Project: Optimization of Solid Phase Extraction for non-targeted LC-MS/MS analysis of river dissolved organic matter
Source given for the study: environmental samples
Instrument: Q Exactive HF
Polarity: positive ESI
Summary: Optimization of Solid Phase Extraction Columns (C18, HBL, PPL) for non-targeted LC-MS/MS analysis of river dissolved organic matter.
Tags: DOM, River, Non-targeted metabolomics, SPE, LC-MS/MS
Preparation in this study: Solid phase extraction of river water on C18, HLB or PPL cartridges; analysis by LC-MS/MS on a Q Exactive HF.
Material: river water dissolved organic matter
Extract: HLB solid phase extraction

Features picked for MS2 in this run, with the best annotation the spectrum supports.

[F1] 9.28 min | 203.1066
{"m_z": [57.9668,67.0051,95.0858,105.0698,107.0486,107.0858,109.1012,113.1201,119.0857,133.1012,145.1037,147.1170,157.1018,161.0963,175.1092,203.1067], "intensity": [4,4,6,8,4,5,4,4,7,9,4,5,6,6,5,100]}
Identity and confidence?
Composition C13H15O2+; not identified further.
Peak formulas, by exact mass: 95.0858 = C7H11+ (loss of C6H4O2) | 105.0698 = C8H9+ (loss of C5H6O2) | 107.0486 = C7H7O+ (loss of C6H8O) | 107.0858 = C8H11+ (loss of C5H4O2) | 119.0857 = C9H11+ (loss of C4H4O2) | 133.1012 = C10H13+ (loss of C3H2O2) | 147.1170 = C11H15+ (loss of C2O2) | 157.1018 = C12H13+ (loss of CH2O2) | 161.0963 = C11H13O+ (loss of C2H2O) | 203.1067 = C13H15O2+ (precursor)

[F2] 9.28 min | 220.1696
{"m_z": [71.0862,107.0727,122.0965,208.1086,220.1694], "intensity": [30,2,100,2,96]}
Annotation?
Ion C14H22NO+, likely [M+H]+ of C14H21NO; structure open. Class: Benzene and substituted derivatives.
Ranked candidates for C14H21NO [M+H]+: N-(3,5-dimethylphenyl)-2-ethylbutanamide, CCC(CC)C(=O)Nc1cc(C)cc(C)c1 13% | N-(2,6-dimethylphenyl)-2,3-dimethylbutanamide, Cc1cccc(C)c1NC(=O)C(C)C(C)C 6% | N-(2,4-dimethylphenyl)-2-ethylbutanamide, CCC(CC)C(=O)Nc1ccc(C)cc1C 5% | other 76%
Peak formulas, by exact mass: 71.0862 = C5H11+ (loss of C9H11NO) | 122.0965 = C8H12N+ (loss of C6H10O) | 220.1694 = C14H22NO+ (precursor)

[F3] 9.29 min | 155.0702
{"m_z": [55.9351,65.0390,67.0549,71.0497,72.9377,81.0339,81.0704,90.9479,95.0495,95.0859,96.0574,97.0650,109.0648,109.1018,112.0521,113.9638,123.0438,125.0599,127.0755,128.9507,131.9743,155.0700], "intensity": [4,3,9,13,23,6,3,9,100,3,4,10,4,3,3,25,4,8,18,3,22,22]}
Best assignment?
Composition C8H11O3+; not identified further.
Peak formulas, by exact mass: 67.0549 = C5H7+ (loss of C3H4O3) | 71.0497 = C4H7O+ (loss of C4H4O2) | 81.0339 = C5H5O+ (loss of C3H6O2) | 95.0495 = C6H7O+ (loss of C2H4O2) | 97.0650 = C6H9O+ (loss of C2H2O2) | 123.0438 = C7H7O2+ (loss of CH4O) | 125.0599 = C7H9O2+ (loss of CH2O) | 127.0755 = C7H11O2+ (loss of CO) | 155.0700 = C8H11O3+ (precursor)

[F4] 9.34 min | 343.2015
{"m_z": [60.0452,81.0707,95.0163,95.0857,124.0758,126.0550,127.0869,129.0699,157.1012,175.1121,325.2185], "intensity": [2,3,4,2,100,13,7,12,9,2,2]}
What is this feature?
Ion C20H27N2O3+, likely [M+H]+ of C20H26N2O3; structure open.
Peak formulas, by exact mass: 124.0758 = C7H10NO+ | 126.0550 = C6H8NO2+ | 127.0869 = C6H11N2O+ | 129.0699 = C10H9+ | 157.1012 = C12H13+ (loss of C8H14N2O3)

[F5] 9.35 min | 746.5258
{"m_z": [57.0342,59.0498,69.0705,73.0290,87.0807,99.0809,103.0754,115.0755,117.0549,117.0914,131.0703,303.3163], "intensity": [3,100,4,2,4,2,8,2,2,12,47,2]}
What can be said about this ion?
Ion C36H76NO14+, likely [M+NH4]+ of C36H72O14; structure open. Class: Organooxygen compounds.
Ranked candidates for C36H72O14 [M+NH4]+: CC(O)COC(C)COC(C)COC(C)COC(C)COC(C)COC(C)COC(C)COC(C)COC(C)COC(C)COCCC(=O)O 16% | other 84%
Peak formulas, by exact mass: 59.0498 = C3H7O+ | 103.0754 = C5H11O2+ | 117.0914 = C6H13O2+ | 131.0703 = C6H11O3+

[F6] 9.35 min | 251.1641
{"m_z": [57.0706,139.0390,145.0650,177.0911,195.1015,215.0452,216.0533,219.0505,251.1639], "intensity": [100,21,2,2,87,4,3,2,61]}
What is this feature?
3,5-Di-Tert-Butyl-4-Hydroxybenzoic Acid, C15H22O3, [M+H]+, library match (level 2). SMILES O=C(O)c1cc(C(C)(C)C)c(O)c(C(C)(C)C)c1.
Peak formulas, by exact mass: 57.0706 = C4H9+ from *C(C)(C)C | 139.0390 = C7H7O3+ (loss of C8H16) | 177.0911 = C11H13O2+ (loss of C4H10O) | 195.1015 = C11H15O3+ from *c1cc(C(=O)O)cc(C(C)(C)C)c1O | 251.1639 = C15H23O3+ (precursor)

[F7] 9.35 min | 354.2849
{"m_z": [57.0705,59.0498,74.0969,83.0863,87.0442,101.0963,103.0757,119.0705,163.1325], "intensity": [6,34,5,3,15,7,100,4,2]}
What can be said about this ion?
Ion C17H40NO6+, likely [M+NH4]+ of C17H36O6; structure open.
Ranked candidates for C17H36O6 [M+NH4]+: CCCCOCCOCCOCOCCOCCOCCCC 42% | other 58%
Peak formulas, by exact mass: 57.0705 = C4H9+ | 59.0498 = C3H7O+ | 87.0442 = C4H7O2+ | 101.0963 = C6H13O+ | 103.0757 = C5H11O2+ | 119.0705 = C5H11O3+

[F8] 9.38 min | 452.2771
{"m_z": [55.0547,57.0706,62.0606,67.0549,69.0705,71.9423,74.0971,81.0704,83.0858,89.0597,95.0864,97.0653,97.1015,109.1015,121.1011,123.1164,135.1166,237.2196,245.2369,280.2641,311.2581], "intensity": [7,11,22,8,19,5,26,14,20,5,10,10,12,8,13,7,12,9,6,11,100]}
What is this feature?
Level 3: LPE 16:1 | C21H42NO7P | [M+H]+. Double-bond position and branching are not determined.
Peak formulas, by exact mass: 55.0547 = C4H7+ | 57.0706 = C4H9+ | 62.0606 = C2H8NO+ | 67.0549 = C5H7+ | 69.0705 = C5H9+ | 74.0971 = C4H12N+ | 81.0704 = C6H9+ | 83.0858 = C6H11+ | 89.0597 = C4H9O2+ | 95.0864 = C7H11+ | 97.0653 = C6H9O+ | 97.1015 = C7H13+ | 109.1015 = C8H13+ | 121.1011 = C9H13+ | 123.1164 = C9H15+ | 135.1166 = C10H15+ | 280.2641 = C18H34NO+ (loss of C3H9O6P) | 311.2581 = C19H35O3+ (loss of C2H8NO4P)

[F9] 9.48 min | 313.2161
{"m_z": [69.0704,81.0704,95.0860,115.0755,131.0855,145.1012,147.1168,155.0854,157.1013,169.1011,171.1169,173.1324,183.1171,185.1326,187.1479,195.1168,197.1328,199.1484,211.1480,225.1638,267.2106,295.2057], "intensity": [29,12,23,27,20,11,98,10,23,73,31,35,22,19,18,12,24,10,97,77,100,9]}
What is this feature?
Composition C21H29O2+; not identified further. Class: Prenol lipids.
Peak formulas, by exact mass: 69.0704 = C5H9+ | 81.0704 = C6H9+ | 95.0860 = C7H11+ | 115.0755 = C6H11O2+ (loss of C15H18) | 131.0855 = C10H11+ (loss of C11H18O2) | 145.1012 = C11H13+ (loss of C10H16O2) | 147.1168 = C11H15+ (loss of C10H14O2) | 155.0854 = C12H11+ (loss of C9H18O2) | 157.1013 = C12H13+ (loss of C9H16O2) | 169.1011 = C13H13+ (loss of C8H16O2) | 171.1169 = C13H15+ (loss of C8H14O2) | 173.1324 = C13H17+ (loss of C8H12O2) | 183.1171 = C14H15+ (loss of C7H14O2) | 185.1326 = C14H17+ (loss of C7H12O2) | 187.1479 = C14H19+ (loss of C7H10O2) | 195.1168 = C15H15+ (loss of C6H14O2) | 197.1328 = C15H17+ (loss of C6H12O2) | 199.1484 = C15H19+ (loss of C6H10O2) | 211.1480 = C16H19+ (loss of C5H10O2) | 225.1638 = C17H21+ (loss of C4H8O2) | 267.2106 = C20H27+ (loss of CH2O2) | 295.2057 = C21H27O+ (loss of H2O)

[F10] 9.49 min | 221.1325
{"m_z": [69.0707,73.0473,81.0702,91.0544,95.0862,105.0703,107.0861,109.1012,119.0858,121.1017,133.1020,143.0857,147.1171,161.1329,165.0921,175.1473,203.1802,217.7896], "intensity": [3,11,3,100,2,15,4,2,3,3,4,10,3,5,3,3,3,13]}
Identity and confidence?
Composition C17H17+; not identified further.
Peak formulas, by exact mass: 91.0544 = C7H7+ (loss of C10H10) | 105.0703 = C8H9+ (loss of C9H8) | 133.1020 = C10H13+ (loss of C7H4) | 143.0857 = C11H11+ (loss of C6H6)

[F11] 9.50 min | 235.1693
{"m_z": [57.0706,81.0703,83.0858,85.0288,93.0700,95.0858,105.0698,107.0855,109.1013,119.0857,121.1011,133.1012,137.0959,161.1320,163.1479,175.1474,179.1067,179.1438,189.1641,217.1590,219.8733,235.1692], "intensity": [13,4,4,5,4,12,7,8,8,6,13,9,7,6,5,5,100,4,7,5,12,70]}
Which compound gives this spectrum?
Composition C15H23O2+; not identified further.
Peak formulas, by exact mass: 57.0706 = C4H9+ (loss of C11H14O2) | 81.0703 = C6H9+ (loss of C9H14O2) | 85.0288 = C4H5O2+ (loss of C11H18) | 93.0700 = C7H9+ (loss of C8H14O2) | 95.0858 = C7H11+ (loss of C8H12O2) | 105.0698 = C8H9+ (loss of C7H14O2) | 107.0855 = C8H11+ (loss of C7H12O2) | 109.1013 = C8H13+ (loss of C7H10O2) | 119.0857 = C9H11+ (loss of C6H12O2) | 121.1011 = C9H13+ (loss of C6H10O2) | 133.1012 = C10H13+ (loss of C5H10O2) | 137.0959 = C9H13O+ (loss of C6H10O) | 161.1320 = C12H17+ (loss of C3H6O2) | 163.1479 = C12H19+ (loss of C3H4O2) | 175.1474 = C13H19+ (loss of C2H4O2) | 179.1067 = C11H15O2+ (loss of C4H8) | 189.1641 = C14H21+ (loss of CH2O2) | 217.1590 = C15H21O+ (loss of H2O) | 235.1692 = C15H23O2+ (precursor)

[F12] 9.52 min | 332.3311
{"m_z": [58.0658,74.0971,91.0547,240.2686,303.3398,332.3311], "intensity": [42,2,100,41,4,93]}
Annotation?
Benzyl-dimethyl-tetradecylammonium, CCCCCCCCCCCCCC[N+](C)(C)Cc1ccccc1 or a close isomer (C23H42N, [M]+). Class: Benzene and substituted derivatives.
Ranked candidates for C23H42N [M]+: Benzyl-dimethyl-tetradecylammonium, CCCCCCCCCCCCCC[N+](C)(C)Cc1ccccc1 96% | other 4%
Peak formulas, by exact mass: 58.0658 = C3H8N+ | 91.0547 = C7H7+ | 240.2686 = C16H34N+ (loss of C7H8) | 332.3311 = C23H42N+ (precursor)

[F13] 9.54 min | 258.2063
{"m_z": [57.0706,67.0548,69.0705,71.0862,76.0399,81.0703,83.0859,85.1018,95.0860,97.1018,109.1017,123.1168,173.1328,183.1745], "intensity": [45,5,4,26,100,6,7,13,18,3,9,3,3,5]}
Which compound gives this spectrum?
[M+H]+, C14H27NO3, CCCCCCCCCCCC(=O)NCC(=O)O, N-Lauroylglycine [level 2] Chain isomers are possible.
Peak formulas, by exact mass: 57.0706 = C4H9+ | 67.0548 = C5H7+ (loss of C9H21NO3) | 69.0705 = C5H9+ (loss of C9H19NO3) | 71.0862 = C5H11+ (loss of C9H17NO3) | 76.0399 = C2H6NO2+ (loss of C12H22O) | 81.0703 = C6H9+ (loss of C8H19NO3) | 83.0859 = C6H11+ (loss of C8H17NO3) | 85.1018 = C6H13+ (loss of C8H15NO3) | 95.0860 = C7H11+ (loss of C7H17NO3) | 97.1018 = C7H13+ (loss of C7H15NO3) | 109.1017 = C8H13+ (loss of C6H15NO3) | 123.1168 = C9H15+ (loss of C5H13NO3)

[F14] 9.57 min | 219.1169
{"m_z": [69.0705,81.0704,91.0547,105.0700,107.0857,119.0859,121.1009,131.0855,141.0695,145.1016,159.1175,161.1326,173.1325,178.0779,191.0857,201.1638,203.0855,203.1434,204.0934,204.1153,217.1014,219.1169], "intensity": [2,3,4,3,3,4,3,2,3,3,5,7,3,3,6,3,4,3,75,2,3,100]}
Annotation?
Composition C17H15+; not identified further.
Peak formulas, by exact mass: 91.0547 = C7H7+ (loss of C10H8) | 105.0700 = C8H9+ (loss of C9H6) | 119.0859 = C9H11+ (loss of C8H4) | 191.0857 = C15H11+ (loss of C2H4) | 203.0855 = C16H11+ (loss of CH4) | 204.0934 = C16H12+• | 219.1169 = C17H15+ (precursor)

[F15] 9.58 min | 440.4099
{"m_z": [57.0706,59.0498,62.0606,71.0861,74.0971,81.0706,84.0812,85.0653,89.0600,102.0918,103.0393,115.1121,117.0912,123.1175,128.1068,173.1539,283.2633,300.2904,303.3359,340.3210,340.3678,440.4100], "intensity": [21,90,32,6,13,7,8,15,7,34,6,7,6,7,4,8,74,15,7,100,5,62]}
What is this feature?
Ion C27H54NO3+, likely [M+H]+ of C27H53NO3; structure open.
Ranked candidates for C27H53NO3 [M+H]+: CCCCCCCCCCCCCCCC(=O)OCCN1C(C)(C)CC(O)CC1(C)C (in silico) 20% | other 80%
Peak formulas, by exact mass: 57.0706 = C4H9+ | 59.0498 = C3H7O+ | 62.0606 = C2H8NO+ | 71.0861 = C5H11+ | 74.0971 = C4H12N+ | 81.0706 = C6H9+ | 84.0812 = C5H10N+ | 85.0653 = C5H9O+ | 102.0918 = C5H12NO+ | 103.0393 = C4H7O3+ | 115.1121 = C7H15O+ | 117.0912 = C6H13O2+ | 123.1175 = C9H15+ | 128.1068 = C7H14NO+ | 173.1539 = C10H21O2+ | 283.2633 = C18H35O2+ (loss of C9H19NO) | 300.2904 = C18H38NO2+ (loss of C9H16O) | 340.3210 = C21H42NO2+ (loss of C6H12O) | 440.4100 = C27H54NO3+ (precursor)

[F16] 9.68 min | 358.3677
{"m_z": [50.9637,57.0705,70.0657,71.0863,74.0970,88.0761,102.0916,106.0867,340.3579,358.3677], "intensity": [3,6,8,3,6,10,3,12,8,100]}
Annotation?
Composition C22H48NO2+; not identified further.
Peak formulas, by exact mass: 57.0705 = C4H9+ | 71.0863 = C5H11+ | 340.3579 = C22H46NO+ (loss of H2O) | 358.3677 = C22H48NO2+ (precursor)

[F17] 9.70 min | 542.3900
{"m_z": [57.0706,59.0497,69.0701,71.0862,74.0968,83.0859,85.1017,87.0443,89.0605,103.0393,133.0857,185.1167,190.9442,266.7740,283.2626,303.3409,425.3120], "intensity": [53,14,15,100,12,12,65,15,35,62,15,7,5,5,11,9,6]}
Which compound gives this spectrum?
Ion C26H56NO10+, likely [M+NH4]+ of C26H52O10; structure open. Class: Carboxylic acids and derivatives.
Ranked candidates for C26H52O10 [M+NH4]+: CCCCCCCCCCOCCOCCOCCOCCOCCOCCOCCOCC(=O)O 50% | CCCCCCOCCOCCOCCOCCOCCOCCOCCOCC(=O)OC(C)(C)C 18% | other 32%
Peak formulas, by exact mass: 57.0706 = C4H9+ | 59.0497 = C3H7O+ | 69.0701 = C5H9+ | 71.0862 = C5H11+ | 83.0859 = C6H11+ | 85.1017 = C6H13+ | 87.0443 = C4H7O2+ | 89.0605 = C4H9O2+ | 103.0393 = C4H7O3+ | 133.0857 = C6H13O3+ | 185.1167 = C10H17O3+ | 283.2626 = C18H35O2+ | 425.3120 = C21H45O8+ (loss of C5H11NO2)

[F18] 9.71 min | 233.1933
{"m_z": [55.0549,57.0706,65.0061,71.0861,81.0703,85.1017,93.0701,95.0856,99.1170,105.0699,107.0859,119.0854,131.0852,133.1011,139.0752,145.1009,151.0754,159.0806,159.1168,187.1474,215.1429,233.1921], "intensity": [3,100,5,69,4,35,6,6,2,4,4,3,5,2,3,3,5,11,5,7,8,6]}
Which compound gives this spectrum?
Ion C13H29OS+, likely [M+H]+ of C13H28OS; structure open.
Ranked candidates for C13H28OS [M+H]+: 1-methylsulfinyldodecane, CCCCCCCCCCCCS(C)=O 47% | other 53%
Peak formulas, by exact mass: 57.0706 = C4H9+ (loss of C9H20OS) | 65.0061 = CH5OS+ (loss of C12H24) | 71.0861 = C5H11+ (loss of C8H18OS) | 85.1017 = C6H13+ (loss of C7H16OS) | 95.0856 = C7H11+ (loss of C6H18OS) | 233.1921 = C13H29OS+ (precursor)

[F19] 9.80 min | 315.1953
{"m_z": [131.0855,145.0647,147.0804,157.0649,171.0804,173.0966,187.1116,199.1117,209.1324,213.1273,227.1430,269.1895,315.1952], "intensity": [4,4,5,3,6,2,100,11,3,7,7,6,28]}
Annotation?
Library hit: 1,4a-dimethyl-9-oxo-7-propan-2-yl-3,4,10,10a-tetrahydro-2H-phenanthrene-1-carboxylic acid; C20H26O3; [M+H]+; c1c(C(C)C)ccc2c1C(=O)CC1C(C)(C(=O)O)CCCC21C. Class: Lipids and lipid-like molecules > Prenol lipids.
Peak formulas, by exact mass: 131.0855 = C10H11+ (loss of C10H16O3) | 145.0647 = C10H9O+ (loss of C10H18O2) | 147.0804 = C10H11O+ (loss of C10H16O2) | 171.0804 = C12H11O+ (loss of C8H16O2) | 173.0966 = C12H13O+ (loss of C8H14O2) | 187.1116 = C13H15O+ (loss of C7H12O2) | 199.1117 = C14H15O+ (loss of C6H12O2) | 209.1324 = C16H17+ (loss of C4H10O3) | 213.1273 = C15H17O+ (loss of C5H10O2) | 227.1430 = C16H19O+ (loss of C4H8O2) | 269.1895 = C19H25O+ (loss of CH2O2) | 315.1952 = C20H27O3+ (precursor)

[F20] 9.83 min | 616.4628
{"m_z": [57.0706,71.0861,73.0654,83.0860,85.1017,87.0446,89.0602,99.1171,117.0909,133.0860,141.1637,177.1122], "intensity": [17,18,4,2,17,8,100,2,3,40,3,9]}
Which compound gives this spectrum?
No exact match. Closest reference: Polidocanol, CCCCCCCCCCCCOCCOCCOCCOCCOCCOCCOCCOCCOCCO ([M+NH4]+ 600.4681), shifted by +15.9949 (+O). Ion C30H66NO11+, neutral C30H62O11. Probably an extra oxygen (hydroxylated or oxidized form); the site is not known. Treat the relationship as a lead only.
Peak formulas, by exact mass: 57.0706 = C4H9+ | 71.0861 = C5H11+ | 73.0654 = C4H9O+ | 83.0860 = C6H11+ | 85.1017 = C6H13+ | 87.0446 = C4H7O2+ | 89.0602 = C4H9O2+ | 99.1171 = C7H15+ | 117.0909 = C6H13O2+ | 133.0860 = C6H13O3+ | 177.1122 = C8H17O4+

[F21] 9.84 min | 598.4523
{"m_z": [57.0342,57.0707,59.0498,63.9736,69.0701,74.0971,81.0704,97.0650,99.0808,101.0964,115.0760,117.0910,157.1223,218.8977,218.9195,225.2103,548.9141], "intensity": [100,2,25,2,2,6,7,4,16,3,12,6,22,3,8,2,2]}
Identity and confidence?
Ion C30H64NO10+, likely [M+NH4]+ of C30H60O10; structure open.
Ranked candidates for C30H60O10 [M+NH4]+: C=CCOCC(C)OCC(C)OCC(C)OCC(C)OCC(C)OCC(C)OCC(C)OCC(C)OCC(C)O (in silico) 18% | C=CCOC(C)COC(C)COC(C)COC(C)COC(C)COC(C)COC(C)COC(C)COC(C)CO (in silico) 5% | other 77%
Peak formulas, by exact mass: 57.0342 = C3H5O+ | 59.0498 = C3H7O+ | 81.0704 = C6H9+ | 97.0650 = C6H9O+ | 99.0808 = C6H11O+ | 115.0760 = C6H11O2+ | 117.0910 = C6H13O2+ | 157.1223 = C9H17O2+

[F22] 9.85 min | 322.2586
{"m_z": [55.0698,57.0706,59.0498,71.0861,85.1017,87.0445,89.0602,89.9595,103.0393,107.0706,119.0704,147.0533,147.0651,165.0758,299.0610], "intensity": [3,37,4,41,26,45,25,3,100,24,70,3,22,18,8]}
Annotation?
Composition C16H36NO5+; not identified further.
Peak formulas, by exact mass: 57.0706 = C4H9+ | 71.0861 = C5H11+ | 85.1017 = C6H13+ | 87.0445 = C4H7O2+ | 89.0602 = C4H9O2+ | 103.0393 = C4H7O3+ | 107.0706 = C4H11O3+ | 119.0704 = C5H11O3+ | 147.0651 = C6H11O4+ (loss of C10H25NO) | 165.0758 = C6H13O5+ (loss of C10H23N)

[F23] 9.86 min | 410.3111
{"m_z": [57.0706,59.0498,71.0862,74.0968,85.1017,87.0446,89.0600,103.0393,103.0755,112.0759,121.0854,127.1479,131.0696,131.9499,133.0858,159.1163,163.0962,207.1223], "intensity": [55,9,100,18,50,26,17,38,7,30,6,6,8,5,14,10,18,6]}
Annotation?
Composition C20H44NO7+; not identified further.
Peak formulas, by exact mass: 57.0706 = C4H9+ | 59.0498 = C3H7O+ | 71.0862 = C5H11+ | 85.1017 = C6H13+ | 87.0446 = C4H7O2+ | 89.0600 = C4H9O2+ | 103.0393 = C4H7O3+ | 103.0755 = C5H11O2+ | 121.0854 = C5H13O3+ | 127.1479 = C9H19+ | 131.0696 = C6H11O3+ | 133.0858 = C6H13O3+ | 159.1163 = C12H15+ | 163.0962 = C7H15O4+ | 207.1223 = C9H19O5+

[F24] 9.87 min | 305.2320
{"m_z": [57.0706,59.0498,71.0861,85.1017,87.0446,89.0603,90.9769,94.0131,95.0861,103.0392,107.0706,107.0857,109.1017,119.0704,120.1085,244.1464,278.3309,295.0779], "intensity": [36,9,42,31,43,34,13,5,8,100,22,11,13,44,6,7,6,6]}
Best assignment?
Ion C16H33O5+, likely [M+H]+ of C16H32O5; structure open. Class: Carboxylic acids and derivatives.
Peak formulas, by exact mass: 57.0706 = C4H9+ | 59.0498 = C3H7O+ | 71.0861 = C5H11+ | 85.1017 = C6H13+ | 87.0446 = C4H7O2+ | 89.0603 = C4H9O2+ | 95.0861 = C7H11+ | 103.0392 = C4H7O3+ | 107.0706 = C4H11O3+ (loss of C12H22O2) | 107.0857 = C8H11+ (loss of C8H22O5) | 109.1017 = C8H13+ (loss of C8H20O5) | 119.0704 = C5H11O3+ (loss of C11H22O2)

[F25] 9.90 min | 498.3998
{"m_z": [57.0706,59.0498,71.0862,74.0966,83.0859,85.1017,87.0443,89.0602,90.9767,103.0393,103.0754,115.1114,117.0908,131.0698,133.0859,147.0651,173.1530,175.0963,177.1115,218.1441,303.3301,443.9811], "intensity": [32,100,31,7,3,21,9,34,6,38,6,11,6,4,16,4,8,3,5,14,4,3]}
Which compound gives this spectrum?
Ion C25H56NO8+, likely [M+NH4]+ of C25H52O8; structure open. Class: Organooxygen compounds.
Ranked candidates for C25H52O8 [M+NH4]+: CCCCCCCCCCCOCCOCCOCCOCCOCCOCCOCCO 43% | CCCCCCCCCCOCC(C)OCCOCCOCCOCCOCCOCCO 4% | other 53%
Peak formulas, by exact mass: 57.0706 = C4H9+ | 59.0498 = C3H7O+ | 71.0862 = C5H11+ | 85.1017 = C6H13+ | 87.0443 = C4H7O2+ | 89.0602 = C4H9O2+ | 103.0393 = C4H7O3+ | 103.0754 = C5H11O2+ | 115.1114 = C7H15O+ | 117.0908 = C6H13O2+ | 133.0859 = C6H13O3+ | 147.0651 = C6H11O4+ | 173.1530 = C10H21O2+ | 177.1115 = C8H17O4+
